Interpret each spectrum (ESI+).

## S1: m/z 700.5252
[279.267]=26
[337.274]=577 (C21H37O3+)
[364.262]=255 (C18H39NO4P+)
[460.282]=30 (C23H43NO6P+)
[559.509]=112 (C37H67O3+)
[700.527]=999 (C39H75NO7P+ (precursor))
Best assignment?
Ion formula C39H75NO7P+; adduct and structure open. Retention 6.7 min.

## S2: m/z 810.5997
[184.073]=424 (C5H15NO4P+)
[184.857]=29
[184.966]=22
[185.069]=20
[524.371]=39 (C26H55NO7P+)
[526.328]=18 (C28H49NO6P+)
[808.037]=109
[810.598]=999 (C46H85NO8P+ (precursor))
Which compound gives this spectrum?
phosphatidylcholine; PC 38:4; C46H84NO8P; [M+H]+. Retention 6.8 min.

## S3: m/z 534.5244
[252.269]=79 (C17H34N+)
[264.269]=800 (C18H34N+)
[282.280]=119 (C18H36NO+)
[504.514]=35 (C34H66NO+ loss of CH2O)
[516.514]=110 (C35H66NO+ loss of H2O)
[534.524]=999 (C35H68NO2+ (precursor))
What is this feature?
Ion formula C35H68NO2+; adduct and structure open. Retention 7.1 min.

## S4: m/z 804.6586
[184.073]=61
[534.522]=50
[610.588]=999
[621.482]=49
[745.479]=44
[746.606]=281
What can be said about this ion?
Unknown. Retention 7.1 min.

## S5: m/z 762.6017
[184.074]=406 (C5H15NO4P+)
[184.859]=19
[492.345]=18 (C25H51NO6P+)
[510.356]=29 (C25H53NO7P+)
[759.631]=24
[760.192]=73
[762.599]=999 (C42H85NO8P+ (precursor))
Which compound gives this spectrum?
phosphatidylcholine; PC 34:0; C42H84NO8P; [M+H]+. Retention 7.1 min.

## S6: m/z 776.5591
[184.074]=661 (C5H15NO4P+)
[385.274]=376
[392.293]=184 (C20H43NO4P+)
[635.539]=92
[762.602]=409
[776.561]=999 (C45H79NO7P+ (precursor))
Which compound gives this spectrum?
Ion formula C45H79NO7P+; adduct and structure open. Retention 7.1 min.

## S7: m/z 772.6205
[184.074]=503 (C5H15NO4P+)
[185.077]=102
[764.608]=999
[772.621]=823 (C44H87NO7P+ (precursor))
Annotation?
ether phosphatidylcholine; PC O-36:2; C44H86NO7P; [M+H]+. Retention 7.2 min.

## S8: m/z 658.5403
[215.144]=83 (C15H19O+)
[223.052]=267
[241.063]=62
[243.176]=40
[269.227]=45 (C20H29+)
[271.207]=183 (C19H27O+)
[279.115]=619
[287.238]=52 (C20H31O+)
[297.126]=100
[335.179]=133
[337.275]=524 (C21H37O3+)
[343.086]=103
[361.098]=60
[361.273]=97 (C23H37O3+)
[417.158]=43
[493.189]=76
[549.252]=42
[605.316]=999
[623.504]=77 (C41H67O4+ loss of H2O + NH3)
[623.552]=163
[641.516]=207 (C41H69O5+ loss of NH3)
[658.539]=535 (C41H72NO5+ (precursor))
What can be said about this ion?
diacylglycerol; DG 18:2_20:4; C41H68O5; [M+NH4]+. Retention 7.2 min.

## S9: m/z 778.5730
[184.074]=55 (C5H15NO4P+)
[361.274]=39 (C23H37O3+)
[387.289]=36 (C25H39O3+)
[418.308]=29 (C22H45NO4P+)
[579.535]=122 (C37H71O4+)
[637.556]=516 (C43H73O3+)
[720.555]=72
[763.606]=133
[778.581]=999 (C45H81NO7P+ (precursor))
Identity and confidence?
Ion formula C45H81NO7P+; adduct and structure open. Retention 7.2 min.

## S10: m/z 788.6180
[184.073]=334 (C5H15NO4P+)
[184.858]=20
[524.371]=27 (C26H55NO7P+)
[752.563]=20
[786.122]=79
[788.613]=999 (C44H87NO8P+ (precursor))
Identity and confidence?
Fragments are those of a phosphatidylcholine. Mass fits PC 36:1, C44H86NO8P, as [M+H]+. Retention 7.3 min.

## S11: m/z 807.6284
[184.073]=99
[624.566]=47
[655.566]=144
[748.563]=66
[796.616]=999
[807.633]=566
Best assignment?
Not annotated. Retention 7.4 min.

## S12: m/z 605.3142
[159.080]=6 (C11H11O+)
[193.042]=5
[213.164]=8 (C16H21+)
[215.143]=18 (C15H19O+)
[217.018]=44
[223.052]=39 (C11H12O3P+)
[237.084]=7
[241.063]=10
[243.175]=9 (C17H23O+)
[271.206]=49 (C19H27O+)
[279.115]=123 (C15H20O3P+)
[297.126]=18
[335.178]=107 (C19H28O3P+)
[343.087]=14
[361.097]=8
[399.151]=5
[411.047]=44
[417.161]=6
[437.129]=5
[493.190]=16
[549.253]=28
[563.466]=27
[587.052]=10
[603.409]=8
[605.317]=999 (C33H51O6P2+ (precursor))
What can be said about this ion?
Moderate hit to Bis (2,4-di-tert-butylphenyl) pentaerythritol diphosphite, CC(C)(C)c1ccc(OP2OCC3(CO2)COP(Oc2ccc(C(C)(C)C)cc2C(C)(C)C)OC3)c(C(C)(C)C)c1; C33H50O6P2 as [M+H]+. The formula is firmer than the structure. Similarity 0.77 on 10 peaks. Retention 7.4 min.

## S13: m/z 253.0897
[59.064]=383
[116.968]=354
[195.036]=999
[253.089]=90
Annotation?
Unassigned. Retention 7.5 min.

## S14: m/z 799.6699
[184.073]=258 (C5H15NO4P+)
[217.018]=12
[411.046]=20
[776.614]=150
[799.667]=999 (C46H92N2O6P+ (precursor))
Annotation?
SM 41:2;O2, C46H91N2O6P, [M+H]+; sphingomyelin by its class-specific fragments. Retention 7.5 min.

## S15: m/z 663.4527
[383.142]=41 (C22H24O4P+)
[439.204]=135 (C26H32O4P+)
[495.266]=431 (C30H40O4P+)
[551.329]=429 (C34H48O4P+)
[607.391]=530 (C38H56O4P+ loss of C4H8)
[663.454]=999 (C42H64O4P+ (precursor))
Identity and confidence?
Neutral formula C42H63O4P ([M+H]+); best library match Tris(2,4-di-tert-butylphenyl)phosphate, SMILES c1(C(C)(C)C)ccc(OP(=O)(Oc2ccc(C(C)(C)C)cc2C(C)(C)C)Oc2ccc(C(C)(C)C)cc2C(C)(C)C)c(C(C)(C)C)c1. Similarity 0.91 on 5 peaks. Retention 7.6 min.

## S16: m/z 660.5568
[269.226]=76 (C20H29+)
[287.238]=144 (C20H31O+)
[339.290]=999 (C21H39O3+)
[361.274]=159 (C23H37O3+)
[483.386]=160
[575.505]=117 (C37H67O4+ loss of C4H7NO)
[615.496]=447
[625.518]=170 (C41H69O4+ loss of H2O + NH3)
[643.527]=838
[660.555]=787 (C41H74NO5+ (precursor))
What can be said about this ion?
DG 18:1_20:4, C41H70O5, [M+NH4]+; diacylglycerol by its class-specific fragments. Retention 7.6 min.

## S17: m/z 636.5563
[337.275]=655 (C21H37O3+)
[339.290]=707 (C21H39O3+)
[601.520]=999 (C39H69O4+ loss of H2O + NH3)
[619.530]=300 (C39H71O5+ loss of NH3)
[636.557]=812 (C39H74NO5+ (precursor))
Best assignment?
Head-group and chain ions give diacylglycerol: DG 18:1_18:2, C39H70O5, [M+NH4]+. Retention 7.6 min.

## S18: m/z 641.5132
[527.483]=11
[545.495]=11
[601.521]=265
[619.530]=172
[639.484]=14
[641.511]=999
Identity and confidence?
Ion formula probably C39H70NaO5+. Retention 7.7 min.

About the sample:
Organism or sample type: Mus musculus
Study design: Agouti mouse dams were fed control, Mediterranean or western diets before and during pregnancy and lactation. Plasma lipidomics of offspring at about 10 months of age tests whether prenatal diet changes lipid composition and metabolic risk.
Time: 10.4 months of age
Material: plasma
Treatment: control diet (maternal)
Method: QTOF positive mode
Dataset: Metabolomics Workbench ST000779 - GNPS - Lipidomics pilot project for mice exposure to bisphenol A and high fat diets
Tags: Metabolomics Workbench, ST000779, MS analysis
